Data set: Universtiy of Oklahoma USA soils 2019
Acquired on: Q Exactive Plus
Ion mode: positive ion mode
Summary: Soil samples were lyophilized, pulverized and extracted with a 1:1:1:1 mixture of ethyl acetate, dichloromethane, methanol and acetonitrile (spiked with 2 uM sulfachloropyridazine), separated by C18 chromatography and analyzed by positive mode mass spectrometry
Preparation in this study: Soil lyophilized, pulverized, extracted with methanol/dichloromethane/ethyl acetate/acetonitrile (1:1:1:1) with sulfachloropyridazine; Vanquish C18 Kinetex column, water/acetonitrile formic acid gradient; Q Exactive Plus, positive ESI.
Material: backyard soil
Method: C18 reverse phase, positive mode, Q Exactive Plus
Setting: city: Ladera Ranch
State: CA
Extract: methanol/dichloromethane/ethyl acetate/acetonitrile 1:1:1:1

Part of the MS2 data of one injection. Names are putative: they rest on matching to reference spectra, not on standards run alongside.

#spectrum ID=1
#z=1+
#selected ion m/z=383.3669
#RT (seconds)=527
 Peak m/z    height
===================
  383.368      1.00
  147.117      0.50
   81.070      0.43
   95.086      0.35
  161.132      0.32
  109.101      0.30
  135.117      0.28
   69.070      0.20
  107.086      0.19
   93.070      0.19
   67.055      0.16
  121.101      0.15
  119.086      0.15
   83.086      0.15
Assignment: Assigned ions: 161.132 C12H17+, 147.117 C11H15+, 95.086 C7H11+, 81.070 C6H9+. The ion is C28H47+. Likely class: Steroids and steroid derivatives. Estimated probability 1.00.
Candidates, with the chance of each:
Campesterol, CC(C)C(C)CCC(C)C1CCC2C3CC=C4CC(O)CCC4(C)C3CCC12C as [M+H-H2O]+ 0.26
6alpha-hydroxycampestanol, CC(C)C(C)CCC(C)C1CCC2C3CC(O)C4CC(O)CCC4(C)C3CCC12C as [M+H-2H2O]+ 0.04
other 0.70

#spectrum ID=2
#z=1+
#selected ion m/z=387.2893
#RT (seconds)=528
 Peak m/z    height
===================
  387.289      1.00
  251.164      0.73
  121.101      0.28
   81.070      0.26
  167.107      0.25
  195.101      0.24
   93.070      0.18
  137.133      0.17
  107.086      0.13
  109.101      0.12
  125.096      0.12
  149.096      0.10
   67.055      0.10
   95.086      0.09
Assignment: The ion is C25H39O3+. Estimated probability 0.99.

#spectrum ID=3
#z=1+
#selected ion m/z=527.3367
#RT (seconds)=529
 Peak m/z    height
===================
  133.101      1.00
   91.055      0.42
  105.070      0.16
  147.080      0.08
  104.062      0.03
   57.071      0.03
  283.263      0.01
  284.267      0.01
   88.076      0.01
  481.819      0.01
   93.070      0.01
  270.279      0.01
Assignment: Fragments: 147.080 C10H11O+, 133.101 C10H13+, 105.070 C8H9+, 91.055 C7H7+. Ion formula probably C32H47O6+. Estimated probability 0.78.

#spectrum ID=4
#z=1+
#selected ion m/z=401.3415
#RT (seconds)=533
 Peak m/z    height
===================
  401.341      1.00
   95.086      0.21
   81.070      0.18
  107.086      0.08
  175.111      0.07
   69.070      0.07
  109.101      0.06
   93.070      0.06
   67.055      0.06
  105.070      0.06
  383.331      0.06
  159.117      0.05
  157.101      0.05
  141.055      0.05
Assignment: The ion is C27H45O2+. Likely class: Steroids and steroid derivatives. Estimated probability 1.00.

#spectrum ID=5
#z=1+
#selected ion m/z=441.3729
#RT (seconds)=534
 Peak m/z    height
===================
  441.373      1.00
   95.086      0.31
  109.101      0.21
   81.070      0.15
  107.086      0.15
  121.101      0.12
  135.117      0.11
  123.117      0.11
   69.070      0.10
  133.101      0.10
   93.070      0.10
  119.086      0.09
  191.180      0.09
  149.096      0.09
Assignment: Likely formula C30H48O2 ([M+H]+, ion C30H49O2+). Likely class: Prenol lipids. Estimated probability 0.83.
Candidates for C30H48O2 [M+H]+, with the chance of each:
allobetulone, CC1(C)CCC23CCC4(C)C(CCC5C6(C)CCC(=O)C(C)(C)C6CCC54C)C2C1OC3 0.08
Canophyllal, CC1C(=O)CCC2C1(C)CCC1C2(C)CCC2(C)C3CC(C)(C)CCC3(C=O)CCC12C 0.06
other 0.86

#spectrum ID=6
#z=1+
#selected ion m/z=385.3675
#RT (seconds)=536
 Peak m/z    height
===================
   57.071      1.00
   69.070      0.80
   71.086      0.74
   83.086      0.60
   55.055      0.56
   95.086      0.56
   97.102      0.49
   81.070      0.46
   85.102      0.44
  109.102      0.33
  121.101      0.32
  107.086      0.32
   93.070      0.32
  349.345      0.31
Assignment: Main product ions: 95.086 C7H11+, 83.086 C6H11+, 71.086 C5H11+, 69.070 C5H9+, 57.071 C4H9+, 55.055 C4H7+. Likely formula C24H48O3 ([M+H]+, ion C24H49O3+). Likely class: Fatty Acyls. Estimated probability 0.99.

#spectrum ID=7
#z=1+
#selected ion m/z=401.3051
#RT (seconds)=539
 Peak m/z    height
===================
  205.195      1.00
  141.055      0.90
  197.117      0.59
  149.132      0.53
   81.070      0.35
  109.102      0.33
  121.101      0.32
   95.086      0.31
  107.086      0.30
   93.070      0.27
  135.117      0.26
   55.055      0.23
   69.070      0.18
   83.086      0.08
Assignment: The ion is C26H41O3+. Likely class: Prenol lipids. Estimated probability 1.00.

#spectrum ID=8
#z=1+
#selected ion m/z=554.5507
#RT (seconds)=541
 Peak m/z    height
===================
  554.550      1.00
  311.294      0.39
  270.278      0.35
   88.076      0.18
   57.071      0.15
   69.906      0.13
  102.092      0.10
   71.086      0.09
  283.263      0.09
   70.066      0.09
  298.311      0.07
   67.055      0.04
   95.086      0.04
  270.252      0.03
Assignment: The ion is C35H72NO3+. Estimated probability 0.99.

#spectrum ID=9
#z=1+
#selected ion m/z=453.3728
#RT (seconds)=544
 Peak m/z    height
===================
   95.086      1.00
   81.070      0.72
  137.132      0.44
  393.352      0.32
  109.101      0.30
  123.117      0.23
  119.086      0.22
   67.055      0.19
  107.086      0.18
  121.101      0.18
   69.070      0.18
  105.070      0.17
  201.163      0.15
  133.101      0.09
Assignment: The ion is C31H49O2+. Estimated probability 1.00.

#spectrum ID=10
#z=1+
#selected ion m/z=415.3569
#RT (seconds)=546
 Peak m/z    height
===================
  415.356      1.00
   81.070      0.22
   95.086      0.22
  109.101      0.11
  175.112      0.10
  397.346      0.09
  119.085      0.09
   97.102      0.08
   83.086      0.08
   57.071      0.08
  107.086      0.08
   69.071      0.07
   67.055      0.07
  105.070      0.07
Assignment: Likely formula C28H46O2 ([M+H]+, ion C28H47O2+). Likely class: Steroids and steroid derivatives. Estimated probability 0.85.
Candidates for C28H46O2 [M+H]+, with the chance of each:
7-Ketocampesterol, CC(C)C(C)CCC(C)C1CCC2C3C(=O)C=C4CC(O)CCC4(C)C3CCC12C 0.12
CC(C)C(C)CCC(C)C1CCC2C3C(C=O)=C4CC(O)CCC4(C)C3CCC12C 0.10
5a-Campestan-3,6-dion, CC(C)C(C)CCC(C)C1CCC2C3CC(=O)C4CC(=O)CCC4(C)C3CCC12C 0.04
CCC(CCCC1CCC2C3C(=O)C=C4CC(O)CCC4(C)C3CCC12C)C(C)C 0.04
CC(CCCC(C)(C)C)C1CCC2C3C(=O)C=C4CC(O)CCC4(C)C3CCC12C 0.03
other 0.67

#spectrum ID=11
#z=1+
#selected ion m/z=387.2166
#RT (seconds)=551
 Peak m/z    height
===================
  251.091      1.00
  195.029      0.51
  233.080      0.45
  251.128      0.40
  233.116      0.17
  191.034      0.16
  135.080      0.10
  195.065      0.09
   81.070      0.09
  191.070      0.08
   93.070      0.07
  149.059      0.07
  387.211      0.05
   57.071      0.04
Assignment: Likely formula C23H30O5 ([M+H]+, ion C23H31O5+). Likely class: Benzopyrans. Estimated probability 0.97.
Candidates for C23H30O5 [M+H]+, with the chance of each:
CC(C)CC(=O)c1c(O)c(C=O)c(O)c2c1OC1(C)C(C2)CC2(C(C)C)CC21 0.06
euglobal IIC, CC(C)CC(=O)c1c(O)c(C=O)c2c(c1O)CC1CC(C(C)C)C=CC1(C)O2 0.05
euglobal T1, CC(C)CC(=O)c1c(O)c(C=O)c(O)c2c1OC1(C)C=CC(C(C)C)CC1C2 0.04
Euglobal Ib, CC(C)CC1CC2(CCC3(C(C)C)CC23)Oc2c(C=O)c(O)c(C=O)c(O)c21 0.04
Euglobal G3, CC(C)CC(=O)c1c(O)c(C=O)c2c(c1O)CCC1(CCC3CC1C3(C)C)O2 0.03
other 0.78

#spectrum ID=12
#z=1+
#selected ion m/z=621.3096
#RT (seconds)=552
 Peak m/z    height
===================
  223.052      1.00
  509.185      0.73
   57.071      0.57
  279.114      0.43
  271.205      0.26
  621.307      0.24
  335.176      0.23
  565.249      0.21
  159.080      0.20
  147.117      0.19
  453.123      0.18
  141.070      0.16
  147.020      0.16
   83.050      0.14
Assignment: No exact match. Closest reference: Bis (2,4-di-tert-butylphenyl) pentaerythritol diphosphite, CC(C)(C)c1ccc(OP2OCC3(CO2)COP(Oc2ccc(C(C)(C)C)cc2C(C)(C)C)OC3)c(C(C)(C)C)c1 ([M+H]+ 605.3155), shifted by +15.9949 (+O). That gives C33H50O7P2 ([M+H]+). Reads as an extra oxygen (hydroxylated or oxidized form). Treat the relationship as a lead only.

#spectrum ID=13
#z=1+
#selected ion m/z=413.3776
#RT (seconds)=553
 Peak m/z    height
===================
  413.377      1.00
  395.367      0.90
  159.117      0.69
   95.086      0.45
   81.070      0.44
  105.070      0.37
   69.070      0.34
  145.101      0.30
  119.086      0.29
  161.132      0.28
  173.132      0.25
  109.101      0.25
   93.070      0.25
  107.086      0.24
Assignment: Fragment formulas: 395.367 C29H47+, 159.117 C12H15+, 95.086 C7H11+, 81.070 C6H9+. The ion is C29H49O+. Likely class: Steroids and steroid derivatives. Estimated probability 1.00.

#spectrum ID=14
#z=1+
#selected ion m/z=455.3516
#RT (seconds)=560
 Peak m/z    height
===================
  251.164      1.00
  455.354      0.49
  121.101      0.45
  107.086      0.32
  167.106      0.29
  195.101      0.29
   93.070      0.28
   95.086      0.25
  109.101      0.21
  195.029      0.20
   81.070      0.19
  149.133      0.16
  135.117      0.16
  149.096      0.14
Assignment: The ion is C30H47O3+. Estimated probability 1.00.
Candidates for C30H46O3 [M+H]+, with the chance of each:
CC1=CCCC2(CC(CC(C)C)C3=C(O2)C(C)(C)C(=O)C(C)(C)C3=O)C2CC(C)(C)C2CC1 0.20
C=C1CCCC2(C)OC3=C(C(=O)C(C)(C)C(=O)C3(C)C)C(CC(C)C)C2CC2C1CC2(C)C 0.16
CC(C)CC1C2=C(OC3(C)C=C4C(C(C)C)CCC(C)C4CC13)C(C)(C)C(=O)C(C)(C)C2=O 0.12
C=C1CCC2C(CC(C)C)C3=C(OC2(C)CCC2C1CC2(C)C)C(C)(C)C(=O)C(C)(C)C3=O 0.07
other 0.45

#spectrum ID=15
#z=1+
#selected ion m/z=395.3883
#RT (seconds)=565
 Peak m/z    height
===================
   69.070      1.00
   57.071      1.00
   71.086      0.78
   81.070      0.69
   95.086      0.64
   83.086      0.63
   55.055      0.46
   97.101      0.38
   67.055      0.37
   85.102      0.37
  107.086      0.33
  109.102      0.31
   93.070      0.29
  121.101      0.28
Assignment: Fragments: 95.086 C7H11+, 83.086 C6H11+, 81.070 C6H9+, 71.086 C5H11+, 69.070 C5H9+, 57.071 C4H9+. The ion is C26H51O2+. Estimated probability 0.98.

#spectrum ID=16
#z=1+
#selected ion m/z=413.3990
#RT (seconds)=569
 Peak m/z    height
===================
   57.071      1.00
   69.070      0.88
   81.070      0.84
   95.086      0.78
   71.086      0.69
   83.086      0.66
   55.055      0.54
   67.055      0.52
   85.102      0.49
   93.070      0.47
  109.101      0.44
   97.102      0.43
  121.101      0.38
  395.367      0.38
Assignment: Likely formula C26H52O3 ([M+H]+, ion C26H53O3+). Likely class: Fatty Acyls. Estimated probability 0.99.
Candidates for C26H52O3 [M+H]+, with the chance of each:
6-hydroxyhexacosanoic acid, CCCCCCCCCCCCCCCCCCCCC(O)CCCCC(=O)O 0.07
7-hydroxyhexacosanoic acid, CCCCCCCCCCCCCCCCCCCC(O)CCCCCC(=O)O 0.05
other 0.88

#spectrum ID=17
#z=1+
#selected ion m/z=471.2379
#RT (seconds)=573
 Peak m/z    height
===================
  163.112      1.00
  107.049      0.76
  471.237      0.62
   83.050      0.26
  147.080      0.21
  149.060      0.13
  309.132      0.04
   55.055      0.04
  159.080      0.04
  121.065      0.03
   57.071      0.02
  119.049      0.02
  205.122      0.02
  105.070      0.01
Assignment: Assigned ions: 163.112 C11H15O+, 107.049 C7H7O+. The ion is C27H35O7+. Estimated probability 0.97.

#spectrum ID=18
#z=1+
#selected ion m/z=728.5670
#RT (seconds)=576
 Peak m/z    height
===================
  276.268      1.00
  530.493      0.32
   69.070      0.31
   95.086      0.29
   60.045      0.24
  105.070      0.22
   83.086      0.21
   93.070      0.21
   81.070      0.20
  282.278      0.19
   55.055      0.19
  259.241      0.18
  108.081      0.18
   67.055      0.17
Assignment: Likely formula C41H77NO9 ([M+H]+, ion C41H78NO9+). Likely class: Sphingolipids. Estimated probability 0.96.

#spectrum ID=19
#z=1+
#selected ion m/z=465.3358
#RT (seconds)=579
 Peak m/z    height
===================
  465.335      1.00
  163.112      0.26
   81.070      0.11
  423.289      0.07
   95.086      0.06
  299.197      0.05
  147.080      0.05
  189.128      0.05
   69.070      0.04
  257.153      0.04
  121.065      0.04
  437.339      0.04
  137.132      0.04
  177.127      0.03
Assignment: The ion is C31H45O3+. Likely class: Prenol lipids. Estimated probability 0.98.

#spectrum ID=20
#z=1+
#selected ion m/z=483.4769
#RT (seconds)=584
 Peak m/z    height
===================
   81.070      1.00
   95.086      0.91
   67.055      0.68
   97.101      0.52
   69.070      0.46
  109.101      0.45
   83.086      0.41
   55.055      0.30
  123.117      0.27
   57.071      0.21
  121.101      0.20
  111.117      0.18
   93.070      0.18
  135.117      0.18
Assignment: Fragment formulas: 95.086 C7H11+, 81.070 C6H9+. Ion formula probably C31H63O3+. Likely class: Fatty Acyls. Estimated probability 0.80.

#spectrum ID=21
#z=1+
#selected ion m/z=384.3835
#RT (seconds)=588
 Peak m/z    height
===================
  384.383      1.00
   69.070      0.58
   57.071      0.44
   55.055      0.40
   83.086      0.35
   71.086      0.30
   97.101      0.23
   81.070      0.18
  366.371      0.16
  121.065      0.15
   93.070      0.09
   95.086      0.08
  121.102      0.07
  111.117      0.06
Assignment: The ion is C24H50NO2+. Likely class: Fatty Acyls. Estimated probability 0.93.

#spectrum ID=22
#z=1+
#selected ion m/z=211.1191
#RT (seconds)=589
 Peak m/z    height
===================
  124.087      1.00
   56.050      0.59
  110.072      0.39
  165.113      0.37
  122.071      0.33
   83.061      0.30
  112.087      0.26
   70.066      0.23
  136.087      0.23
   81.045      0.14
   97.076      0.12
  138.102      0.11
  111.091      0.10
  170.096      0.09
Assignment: Likely formula C9H14N4O2 ([M+H]+, ion C9H15N4O2+). Estimated probability 0.76.

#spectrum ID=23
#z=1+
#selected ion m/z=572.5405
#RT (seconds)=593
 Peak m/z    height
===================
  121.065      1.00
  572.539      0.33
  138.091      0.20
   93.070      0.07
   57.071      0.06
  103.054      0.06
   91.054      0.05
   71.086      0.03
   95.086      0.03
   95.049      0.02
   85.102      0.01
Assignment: [M+H]+, C38H69NO2, CCCCCCCCCCCCCCCCCCCCCCCCCCCCCC(=O)NCCc1ccc(O)cc1, N-[2-(4-hydroxyphenyl)ethyl]triacontanamide [level 2] Branching and double-bond position are not determined by this spectrum. Belongs to Benzenoids / Phenols.

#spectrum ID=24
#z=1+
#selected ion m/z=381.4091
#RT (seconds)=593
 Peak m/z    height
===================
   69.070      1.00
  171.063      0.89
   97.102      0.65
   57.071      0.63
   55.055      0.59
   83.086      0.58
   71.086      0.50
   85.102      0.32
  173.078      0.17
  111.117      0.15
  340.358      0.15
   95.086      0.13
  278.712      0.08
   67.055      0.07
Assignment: The ion is C26H53O+. Estimated probability 0.99.

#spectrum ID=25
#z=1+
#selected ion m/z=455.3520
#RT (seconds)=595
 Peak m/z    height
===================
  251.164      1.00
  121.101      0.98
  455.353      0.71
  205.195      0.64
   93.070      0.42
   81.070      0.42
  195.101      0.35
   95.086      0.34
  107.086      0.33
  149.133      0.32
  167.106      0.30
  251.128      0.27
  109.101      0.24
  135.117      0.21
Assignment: Fragments: 251.164 C15H23O3+, 205.195 C15H25+, 121.101 C9H13+. The ion is C30H47O3+. Estimated probability 1.00.
Candidates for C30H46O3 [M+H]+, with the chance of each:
CC1=CCCC2(CC(CC(C)C)C3=C(O2)C(C)(C)C(=O)C(C)(C)C3=O)C2CC(C)(C)C2CC1 0.20
C=C1CCCC2(C)OC3=C(C(=O)C(C)(C)C(=O)C3(C)C)C(CC(C)C)C2CC2C1CC2(C)C 0.16
CC(C)CC1C2=C(OC3(C)C=C4C(C(C)C)CCC(C)C4CC13)C(C)(C)C(=O)C(C)(C)C2=O 0.12
C=C1CCC2C(CC(C)C)C3=C(OC2(C)CCC2C1CC2(C)C)C(C)(C)C(=O)C(C)(C)C3=O 0.07
other 0.45

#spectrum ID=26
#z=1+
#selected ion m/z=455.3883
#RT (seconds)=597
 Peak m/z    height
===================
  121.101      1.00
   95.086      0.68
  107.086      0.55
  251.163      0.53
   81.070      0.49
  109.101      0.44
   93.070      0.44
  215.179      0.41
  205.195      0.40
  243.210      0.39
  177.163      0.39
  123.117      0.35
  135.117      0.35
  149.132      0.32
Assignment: The ion is C31H51O2+. Likely class: Prenol lipids. Estimated probability 0.96.

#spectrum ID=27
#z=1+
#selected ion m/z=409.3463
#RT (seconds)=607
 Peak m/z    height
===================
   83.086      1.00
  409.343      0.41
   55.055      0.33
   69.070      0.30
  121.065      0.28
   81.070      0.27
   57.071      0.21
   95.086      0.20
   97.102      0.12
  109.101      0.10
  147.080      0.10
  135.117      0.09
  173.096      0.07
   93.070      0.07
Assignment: The ion is C29H45O+. Likely class: Steroids and steroid derivatives. Estimated probability 0.99.

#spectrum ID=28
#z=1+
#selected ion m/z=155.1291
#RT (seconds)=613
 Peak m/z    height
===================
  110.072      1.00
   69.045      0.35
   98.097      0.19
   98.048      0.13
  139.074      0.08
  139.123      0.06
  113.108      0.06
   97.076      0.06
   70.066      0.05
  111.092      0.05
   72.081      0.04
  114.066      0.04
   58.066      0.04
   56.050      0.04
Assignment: The ion is C7H15N4+. Estimated probability 1.00.

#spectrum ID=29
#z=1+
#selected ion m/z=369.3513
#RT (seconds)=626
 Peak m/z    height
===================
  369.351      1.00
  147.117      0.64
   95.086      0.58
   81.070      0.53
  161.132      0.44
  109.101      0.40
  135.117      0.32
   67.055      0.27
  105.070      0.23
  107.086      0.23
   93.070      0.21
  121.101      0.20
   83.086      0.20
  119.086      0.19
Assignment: The ion is C27H45+. Likely class: Steroids and steroid derivatives. Estimated probability 1.00.

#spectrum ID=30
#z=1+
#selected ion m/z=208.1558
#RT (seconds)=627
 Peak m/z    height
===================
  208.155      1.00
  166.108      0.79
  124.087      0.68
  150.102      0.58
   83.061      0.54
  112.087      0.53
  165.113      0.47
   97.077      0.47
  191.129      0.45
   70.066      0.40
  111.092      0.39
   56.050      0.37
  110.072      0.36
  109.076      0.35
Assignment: The ion is C10H18N5+. Estimated probability 0.93.

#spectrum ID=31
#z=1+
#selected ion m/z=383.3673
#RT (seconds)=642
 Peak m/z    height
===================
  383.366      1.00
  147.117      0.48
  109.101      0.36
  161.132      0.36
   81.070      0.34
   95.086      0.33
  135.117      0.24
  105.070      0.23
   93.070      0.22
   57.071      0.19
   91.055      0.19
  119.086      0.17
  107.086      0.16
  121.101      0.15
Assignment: The ion is C28H47+. Likely class: Steroids and steroid derivatives. Estimated probability 1.00.
Candidates, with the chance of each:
Campesterol, CC(C)C(C)CCC(C)C1CCC2C3CC=C4CC(O)CCC4(C)C3CCC12C as [M+H-H2O]+ 0.26
6alpha-hydroxycampestanol, CC(C)C(C)CCC(C)C1CCC2C3CC(O)C4CC(O)CCC4(C)C3CCC12C as [M+H-2H2O]+ 0.04
other 0.70

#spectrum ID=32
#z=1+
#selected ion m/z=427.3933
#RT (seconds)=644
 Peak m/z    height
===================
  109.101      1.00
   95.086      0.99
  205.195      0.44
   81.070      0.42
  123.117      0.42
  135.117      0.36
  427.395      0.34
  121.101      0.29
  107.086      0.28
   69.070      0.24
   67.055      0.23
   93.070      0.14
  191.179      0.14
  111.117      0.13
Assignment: Likely formula C30H50O ([M+H]+, ion C30H51O+). Likely class: Prenol lipids. Estimated probability 0.94.
Candidates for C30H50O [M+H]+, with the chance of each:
Friedelin, CC1C(=O)CCC2C1(C)CCC1C2(C)CCC2(C)C3CC(C)(C)CCC3(C)CCC12C 0.33
Germanicol, CC1(C)C=C2C3CCC4C5(C)CCC(O)C(C)(C)C5CCC4(C)C3(C)CCC2(C)CC1 0.08
CC1C(=O)CCC2C1(C)CCC1(C)C3(C)CCC4(C)CCC(C)(C)CC4C3CCC21C 0.05
CC1CC(C)(C)CC2C1CCC1(C)C3CCC4(C)C(C)C(=O)CCC4C3(C)CCC21C 0.03
other 0.51

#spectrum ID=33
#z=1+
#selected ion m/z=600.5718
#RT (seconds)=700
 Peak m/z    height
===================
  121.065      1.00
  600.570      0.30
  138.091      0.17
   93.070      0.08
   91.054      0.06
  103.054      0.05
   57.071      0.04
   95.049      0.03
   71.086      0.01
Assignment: Main product ions: 138.091 C8H12NO+, 121.065 C8H9O+, 103.054 C8H7+, 93.070 C7H9+, 91.054 C7H7+. The ion is C40H74NO2+. Likely class: Phenols. Estimated probability 1.00.
